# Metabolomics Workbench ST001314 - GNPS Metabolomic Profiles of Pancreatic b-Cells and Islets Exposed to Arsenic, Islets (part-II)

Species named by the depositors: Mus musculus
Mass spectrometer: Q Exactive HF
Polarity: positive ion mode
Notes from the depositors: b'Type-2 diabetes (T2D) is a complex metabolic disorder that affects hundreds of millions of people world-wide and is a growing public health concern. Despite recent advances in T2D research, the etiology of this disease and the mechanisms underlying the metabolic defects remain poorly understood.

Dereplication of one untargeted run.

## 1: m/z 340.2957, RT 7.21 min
58.0653   14 <C3H8N+>, 81.0698   2 <C6H9+>, 84.0807   22 <C5H10N+>, 85.0786   1, 88.9977   1
123.1167   21 <C9H15+>, 139.1107   1 <C9H15O+>, 184.1336   12 <C10H18NO2+>, 201.1591   6 <C10H21N2O2+>, 219.9915   1
267.2057   10 <C15H27N2O2+ (C4H11N lost)>, 323.2675   5, 340.2949   100 <C19H38N3O2+ precursor>
ID: Likely formula C19H37N3O2 ([M+H]+, ion C19H38N3O2+). Estimated probability 0.99.
Chance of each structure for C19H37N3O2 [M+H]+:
- CC1(C)CC(NC(=O)CCCCCCCCC(N)=O)CC(C)(C)N1 (in silico) (17%)
- not listed (83%)

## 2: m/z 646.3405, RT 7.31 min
84.0444   11 <C4H6NO+>, 86.0964   100 <C5H12N+>, 101.0709   19 <C4H9N2O+>, 131.1179   6 <C6H15N2O+>, 132.1016   9 <C6H14NO2+>
173.0551   6 <C6H9N2O4+>, 212.1025   7 <C9H14N3O3+>, 240.1343   6 <C11H18N3O3+>, 242.1503   21 <C11H20N3O3+>, 286.1389   24 <C12H20N3O5+>
303.1638   7, 326.1692   5, 343.1973   11 <C15H27N4O5+>, 414.1989   12 <C17H28N5O7+>, 497.2292   6
498.2200   5 <C21H32N5O9+>, 515.2462   15 <C21H35N6O9+>, 628.3315   16
ID: Likely formula C27H47N7O11 ([M+H]+, ion C27H48N7O11+). Estimated probability 0.99.

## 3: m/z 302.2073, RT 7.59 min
72.0809   32 <C4H10N+>, 75.0547   11 <C2H7N2O+>, 84.9591   16, 86.0964   33 <C5H12N+>, 102.0908   10 <C5H12NO+>
132.1016   81 <C6H14NO2+>, 143.1179   100 <C7H15N2O+>, 159.0651   34 <C7H11O4+>, 171.1120   26 <C8H15N2O2+>, 210.8999   7
228.9107   8, 242.9264   12, 256.8986   12, 260.9347   11, 270.9166   15
274.9057   11, 288.0273   25, 288.9269   44
ID: Likely formula C14H27N3O4 ([M+H]+, ion C14H28N3O4+). Estimated probability 1.00.

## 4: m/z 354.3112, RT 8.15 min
58.0653   14 <C3H8N+>, 81.0696   3 <C6H9+>, 84.0807   22 <C5H10N+>, 123.1165   22 <C9H15+>, 140.1444   1
198.1483   12 <C11H20NO2+>, 199.1529   1, 215.1756   5 <C11H23N2O2+>, 223.0423   1, 241.1952   1
281.2205   10, 282.2294   1, 301.8412   1, 309.1029   1, 337.2832   5
340.0865   1, 354.3106   100 <C20H40N3O2+ precursor>
ID: Likely formula C20H39N3O2 ([M+H]+, ion C20H40N3O2+). Estimated probability 0.99.
Chance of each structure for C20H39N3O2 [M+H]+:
- CC1(C)CC(NC(=O)CCCCCCCCCC(N)=O)CC(C)(C)N1 (in silico) (20%)
- not listed (80%)

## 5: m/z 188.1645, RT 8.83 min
69.0699   52 <C5H9+>, 81.0699   16 <C6H9+>, 83.0850   17 <C6H11+>, 84.9595   26, 92.9494   30
93.0698   15 <C7H9+ (C3H13NO2 lost)>, 95.0855   20 <C7H11+ (C3H11NO2 lost)>, 97.0646   26 <C6H9O+ (C4H13NO lost)>, 107.0856   22 <C8H11+ (C2H11NO2 lost)>, 109.1008   12 <C8H13+ (C2H9NO2 lost)>
111.0803   16 <C7H11O+ (C3H11NO lost)>, 111.1165   21 <C8H15+ (C2H7NO2 lost)>, 135.1166   99 <C10H15+ (2 H2O + NH3 lost)>, 142.9381   12, 153.1270   100 <C10H17O+ (H2O + NH3 lost)>
170.1532   30, 173.9930   10, 174.9958   11
ID: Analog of 10-Hydroxydecanoic acid (O=C(O)CCCCCCCCCO); mass difference -0.9840, +HN -O. (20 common, 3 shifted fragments) So [M+H]+ of C10H21NO2. The scaffold is a hypothesis.

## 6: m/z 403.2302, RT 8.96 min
213.1097   100 <C9H18NaO4+>, 213.1530   10, 388.8860   5
ID: Composition C18H36NaO8+; not identified further. Estimated probability 0.95.

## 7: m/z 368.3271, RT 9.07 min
58.0653   14 <C3H8N+>, 81.0696   1 <C6H9+>, 84.0807   22 <C5H10N+>, 92.0764   1, 92.0872   1
123.1168   24 <C9H15+>, 140.1438   2 <C9H18N+>, 166.1586   1 <C11H20N+>, 184.1714   1, 212.1642   15 <C12H22NO2+>
229.1896   4, 278.2070   1, 295.2374   8 <C17H31N2O2+ (C4H11N lost)>, 337.0879   1, 351.2977   4
368.3266   100 <C21H42N3O2+ precursor>
ID: Likely formula C21H41N3O2 ([M+H]+, ion C21H42N3O2+). Estimated probability 0.99.

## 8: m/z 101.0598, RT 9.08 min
55.0544   11 <C4H7+ (CH2O2 lost)>, 59.0490   8 <C3H7O+ (C2H2O lost)>, 64.9974   5, 68.0285   4, 83.0491   7 <C5H7O+ (H2O lost)>
101.0597   100 <C5H9O2+ precursor>
ID: Composition C5H9O2+; not identified further. Class: Lactones. Estimated probability 1.00.

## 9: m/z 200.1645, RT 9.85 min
67.0543   32 <C5H7+>, 69.0699   17 <C5H9+>, 71.0492   21 <C4H7O+>, 81.0698   92 <C6H9+>, 85.0647   51 <C5H9O+>
95.0855   100 <C7H11+>, 106.9433   18, 108.9592   28, 119.0853   14 <C9H11+ (C2H11NO2 lost)>, 121.1010   13 <C9H13+ (C2H9NO2 lost)>
123.1166   19 <C9H15+ (C2H7NO2 lost)>, 137.1326   15 <C10H17+ (CH5NO2 lost)>, 147.1167   67 <C11H15+ (2 H2O + NH3 lost)>, 154.9646   29, 159.0130   20
165.1273   59 <C11H17O+ (H2O + NH3 lost)>, 183.1377   38 <C11H19O2+ (NH3 lost)>, 187.0193   17
ID: Best ion formula, uncertain: C11H22NO2+. Estimated probability 0.52.

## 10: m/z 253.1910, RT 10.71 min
68.0497   5 <C4H6N+>, 70.0651   65 <C4H8N+>, 84.9595   5, 90.9767   3, 98.9841   6
116.0704   64 <C5H10NO2+>, 138.1275   96 <C9H16N+>, 190.1586   24 <C13H20N+ (CH5NO2 lost)>, 206.9285   6, 208.9787   4
218.1536   8 <C14H20NO+ (H2O + NH3 lost)>, 224.9373   6, 225.0426   13, 235.1783   4, 236.1657   4
238.9436   5, 243.0541   6, 253.1917   100 <C14H25N2O2+ precursor>
ID: Composition C14H25N2O2+; not identified further. Class: Carboxylic acids and derivatives. Estimated probability 0.94.

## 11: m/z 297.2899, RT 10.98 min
58.0652   16 <C3H8N+>, 81.0693   3 <C6H9+>, 84.0807   34 <C5H10N+>, 84.9589   4, 95.0843   3
123.1166   28 <C9H15+>, 158.1526   4, 176.8993   2, 222.9029   2, 224.2001   21 <C14H26NO+ (C4H11N lost)>
250.9005   3, 252.1262   3, 253.8663   3, 268.9102   5, 270.1383   12
280.2623   9 <C18H34NO+ (NH3 lost)>, 288.1507   5, 297.2892   100 <C18H37N2O+ precursor>
ID: Likely formula C18H36N2O ([M+H]+, ion C18H37N2O+). Class: Fatty Acyls. Estimated probability 0.98.
Chance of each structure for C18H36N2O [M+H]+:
- N-(2,2,6,6-tetramethylpiperidin-4-yl)nonanamide, CCCCCCCCC(=O)NC1CC(C)(C)NC(C)(C)C1 (46%)
- not listed (54%)

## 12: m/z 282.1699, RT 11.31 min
60.0810   100 <C3H10N+>, 84.9602   6, 91.0543   11 <C7H7+>, 119.0857   10 <C9H11+>, 164.0382   3
165.0487   11, 206.9773   3, 222.7709   3, 235.9049   5, 236.9223   11
254.9295   6
ID: Composition C15H24NO4+; not identified further. Estimated probability 0.99.

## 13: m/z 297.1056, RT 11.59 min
105.0698   14 <C8H9+>, 133.0646   8 <C9H9O+>, 165.0480   100 <C8H9N2S+>, 166.0504   3, 297.1054   31 <C17H17N2OS+ precursor>
ID: Best ion formula, uncertain: C17H17N2OS+. Estimated probability 0.89.

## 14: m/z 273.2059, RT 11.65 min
81.0699   15 <C6H9+>, 83.0856   12 <C6H11+>, 84.9594   11, 95.0853   17 <C7H11+>, 97.1013   11 <C7H13+>
107.0856   17 <C8H11+>, 121.1006   12 <C9H13+>, 163.1479   65 <C12H19+>, 173.1325   27 <C13H17+>, 181.1583   39 <C12H21O+ (C3H8O3 lost)>
183.9114   10, 191.1431   8 <C13H19O+ (C2H10O3 lost)>, 202.9130   12, 209.1545   8, 213.0988   11
213.1819   10, 258.8980   13, 259.1898   100 <C14H27O4+ (CH2 lost)>
ID: Likely formula C15H28O4 ([M+H]+, ion C15H29O4+). Class: Fatty Acyls. Estimated probability 0.99.

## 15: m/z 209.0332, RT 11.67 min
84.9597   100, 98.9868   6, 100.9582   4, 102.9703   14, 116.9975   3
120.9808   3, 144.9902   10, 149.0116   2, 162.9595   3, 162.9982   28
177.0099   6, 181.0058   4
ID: No confident match or formula.

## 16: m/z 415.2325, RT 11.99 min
55.0548   16 <C4H7+>, 67.0545   7 <C5H7+>, 69.0706   5 <C5H9+>, 79.0545   5 <C6H7+>, 81.0701   7 <C6H9+>
83.0852   22 <C6H11+>, 97.1011   69 <C7H13+>, 107.0857   18 <C8H11+>, 125.0960   96 <C8H13O+>, 135.0802   9 <C9H11O+>
153.0916   8 <C9H13O2+>, 171.1034   11, 189.1119   87 <C9H17O4+>, 217.8410   5, 217.8831   8
227.1271   37 <C12H19O4+>, 397.2232   9, 415.2331   100 <C21H35O8+ precursor>
ID: Composition C21H35O8+; not identified further. Estimated probability 0.94.

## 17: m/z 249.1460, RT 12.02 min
60.0809   2, 84.9596   2, 165.0483   3, 174.9000   2, 192.9113   3
202.8965   4, 203.0235   3, 204.9844   2, 217.0437   2, 217.1196   61 <C12H18NaO2+ (CH4O lost)>
218.1240   2, 220.9059   13, 220.9859   1, 221.0328   2, 231.1759   3
234.9190   2, 238.9160   3, 249.1462   100 <C13H22NaO3+ precursor>
ID: Composition C13H22NaO3+; not identified further. This ion alone may not settle the call. Estimated probability 0.94.

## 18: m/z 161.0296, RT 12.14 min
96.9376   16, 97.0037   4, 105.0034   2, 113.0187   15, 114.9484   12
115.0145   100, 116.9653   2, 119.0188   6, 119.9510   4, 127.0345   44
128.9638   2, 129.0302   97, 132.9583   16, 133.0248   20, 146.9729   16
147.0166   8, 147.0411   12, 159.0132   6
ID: No annotation.

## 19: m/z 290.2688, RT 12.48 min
56.0496   2 <C3H6N+>, 57.0700   2 <C4H9+>, 58.0654   2 <C3H8N+>, 71.0852   1 <C5H11+>, 74.0601   3 <C3H8NO+>
84.9597   2, 86.0601   1, 88.0757   6 <C4H10NO+>, 118.0858   3 <C5H12NO2+>, 122.0811   5 <C4H12NO3+>
137.0569   1, 140.0683   1, 242.2475   29 <C15H32NO+ (CH4O2 lost)>, 243.2518   1, 244.9253   1
248.9430   1, 272.2579   2 <C16H34NO2+ (H2O lost)>, 290.2686   100 <C16H36NO3+ precursor>
ID: Composition C16H36NO3+; not identified further. Class: Organonitrogen compounds. Estimated probability 0.99.

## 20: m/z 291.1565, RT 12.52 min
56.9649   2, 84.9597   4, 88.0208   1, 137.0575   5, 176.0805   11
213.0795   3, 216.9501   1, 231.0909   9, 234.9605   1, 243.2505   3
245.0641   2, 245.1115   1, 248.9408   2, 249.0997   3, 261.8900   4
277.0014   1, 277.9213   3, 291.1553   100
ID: No annotation.

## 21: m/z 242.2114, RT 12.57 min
67.0543   35 <C5H7+>, 69.0701   40 <C5H9+>, 81.0699   56 <C6H9+>, 83.0855   48 <C6H11+>, 95.0855   100 <C7H11+>
97.1011   72 <C7H13+>, 109.1011   68 <C8H13+>, 123.1168   44 <C9H15+>, 125.0963   23 <C8H13O+>, 133.1015   28 <C10H13+>
183.9122   68, 189.1635   98 <C14H21+ (2 H2O + NH3 lost)>, 201.9226   41, 207.1741   60 <C14H23O+ (H2O + NH3 lost)>, 227.9394   33
228.0569   25, 229.0506   37, 242.2088   40 <C14H28NO2+ precursor>
ID: Composition C14H28NO2+; not identified further. Estimated probability 1.00.

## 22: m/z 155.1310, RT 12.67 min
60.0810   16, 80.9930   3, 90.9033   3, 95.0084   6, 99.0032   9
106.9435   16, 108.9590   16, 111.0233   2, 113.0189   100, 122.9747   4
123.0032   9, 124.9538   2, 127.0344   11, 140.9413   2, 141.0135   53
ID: Unknown.

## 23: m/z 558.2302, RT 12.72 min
107.9937   6, 130.0499   9 <C5H8NO3+>, 203.1430   5 <C14H19O+>, 211.0205   21, 219.1742   100 <C15H23O+>
220.1775   7, 265.0309   7, 340.0630   16 <C10H18N3O6S2+>, 429.1857   3, 558.2245   5 <C25H40N3O7S2+ precursor>
ID: Likely formula C25H39N3O7S2 ([M+H]+, ion C25H40N3O7S2+). Class: Carboxylic acids and derivatives. Estimated probability 0.92.
Chance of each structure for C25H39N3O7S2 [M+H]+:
- CC(C)(C)c1cc(CSSCC(NC(=O)CCC(N)C(=O)O)C(=O)NCC(=O)O)cc(C(C)(C)C)c1O (in silico) (20%)
- not listed (80%)

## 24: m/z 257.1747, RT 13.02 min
55.0545   6 <C4H7+>, 69.0698   37 <C5H9+>, 83.0850   9 <C6H11+>, 84.9599   13, 97.1011   29 <C7H13+>
107.0850   10 <C8H11+>, 119.0853   5 <C9H11+>, 125.0958   39 <C8H13O+>, 135.0806   12 <C9H11O+>, 160.0467   9
169.0533   5, 171.1017   8 <C9H15O3+ (C5H10O lost)>, 189.1119   46 <C9H17O4+ (C5H8 lost)>, 210.9513   24, 228.9587   7
239.1639   11 <C14H23O3+ (H2O lost)>, 242.9284   26, 257.1733   100 <C14H25O4+ precursor>
ID: Composition C14H25O4+; not identified further. Estimated probability 0.99.
Chance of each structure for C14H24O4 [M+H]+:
- 1,7-dioxacyclohexadecane-8,16-dione, O=C1CCCCCCCC(=O)OCCCCCO1 (10%)
- 3,3-dimethyl-1,5-dioxacyclotetradecane-6,14-dione, CC1(C)COC(=O)CCCCCCCC(=O)OC1 (8%)
- not listed (82%)

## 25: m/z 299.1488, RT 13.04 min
69.0335   44 <C4H5O+>, 83.0489   16 <C5H7O+>, 84.9597   14, 85.0280   14 <C4H5O2+>, 107.0855   43 <C8H11+>
111.0440   23 <C6H7O2+>, 119.0861   8 <C9H11+>, 129.0548   44 <C6H9O3+>, 135.0802   100 <C9H11O+>, 147.0647   28 <C6H11O4+>
165.0761   14 <C6H13O5+>, 204.0882   9, 252.8965   8, 253.9193   9, 267.1272   14
270.9076   8, 285.0250   11, 285.1372   64
ID: Likely formula C15H22O6 ([M+H]+, ion C15H23O6+). Estimated probability 0.94.
Chance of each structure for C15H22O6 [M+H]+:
- Cc1ccc(C2OCC(O)C(C(O)C(O)CO)O2)cc1C (14%)
- Cc1ccc(C2OC(CO)C(O)C(C(O)CO)O2)cc1C (11%)
- Cc1ccc(C2OCC(O)C(C(O)C(O)CO)O2)c(C)c1 (5%)
- not listed (70%)

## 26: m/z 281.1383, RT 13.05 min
57.0338   10 <C3H5O+>, 61.0285   5 <C2H5O2+>, 69.0337   24 <C4H5O+>, 83.0490   8 <C5H7O+>, 84.9594   5
85.0284   13 <C4H5O2+>, 90.9768   6, 91.0388   8 <C3H7O3+>, 107.0856   38 <C8H11+>, 111.0438   11 <C6H7O2+>
119.0858   8 <C9H11+>, 129.0549   14 <C6H9O3+>, 135.0803   100 <C9H11O+>, 147.0651   9 <C6H11O4+>, 202.8961   8
220.9050   21, 234.9216   13, 252.9359   5
ID: Composition C15H21O5+; not identified further. Estimated probability 1.00.

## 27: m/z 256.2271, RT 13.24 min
67.0542   29 <C5H7+>, 69.0699   56 <C5H9+>, 81.0697   63 <C6H9+>, 83.0855   50 <C6H11+>, 95.0855   100 <C7H11+>
97.1011   75 <C7H13+>, 109.1010   55 <C8H13+>, 111.1165   38 <C8H15+>, 121.1011   47 <C9H13+>, 123.1166   32 <C9H15+>
133.1011   22 <C10H13+>, 139.1117   27 <C9H15O+>, 147.1163   28, 203.1791   88 <C15H23+ (2 H2O + NH3 lost)>, 210.9512   25
221.1896   57 <C15H25O+ (H2O + NH3 lost)>, 239.1997   22 <C15H27O2+ (NH3 lost)>, 242.9277   23
ID: Composition C15H30NO2+; not identified further. Estimated probability 0.99.

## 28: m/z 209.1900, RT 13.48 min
57.0701   4 <C4H9+>, 59.0493   3 <C3H7O+>, 83.0854   5 <C6H11+>, 84.9596   15, 85.1012   4 <C6H13+>
95.0855   12 <C7H11+>, 97.0647   11 <C6H9O+>, 107.0855   9 <C8H11+>, 109.1010   6 <C8H13+>, 111.0805   6 <C7H11O+ (C7H14 lost)>
121.1009   5 <C9H13+ (C5H12O lost)>, 125.0960   17 <C8H13O+ (C6H12 lost)>, 135.1167   15 <C10H15+ (C4H10O lost)>, 144.9894   3, 153.1273   30 <C10H17O+ (C4H8 lost)>
167.1430   8 <C11H19O+ (C3H6 lost)>, 191.1792   3 <C14H23+ (H2O lost)>, 209.1897   100 <C14H25O+ precursor>
ID: Composition C14H25O+; not identified further. Estimated probability 1.00.

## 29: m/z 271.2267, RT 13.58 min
57.0699   12 <C4H9+>, 73.0282   34 <C3H5O2+>, 83.0854   14 <C6H11+>, 84.9596   26, 85.1010   100 <C6H13+>
95.0853   18 <C7H11+>, 107.0855   7 <C8H11+>, 113.0956   8 <C7H13O+>, 121.1014   7 <C9H13+>, 125.0956   10 <C8H13O+>
135.1166   26 <C10H15+>, 153.1272   16 <C10H17O+>, 157.1223   71 <C9H17O2+>, 191.1783   7 <C14H23+ (C2H8O3 lost)>, 209.1896   14 <C14H25O+ (C2H6O2 lost)>
224.9664   29, 242.9747   9, 257.9041   11
ID: Best ion formula, uncertain: C16H31O3+. Estimated probability 0.82.
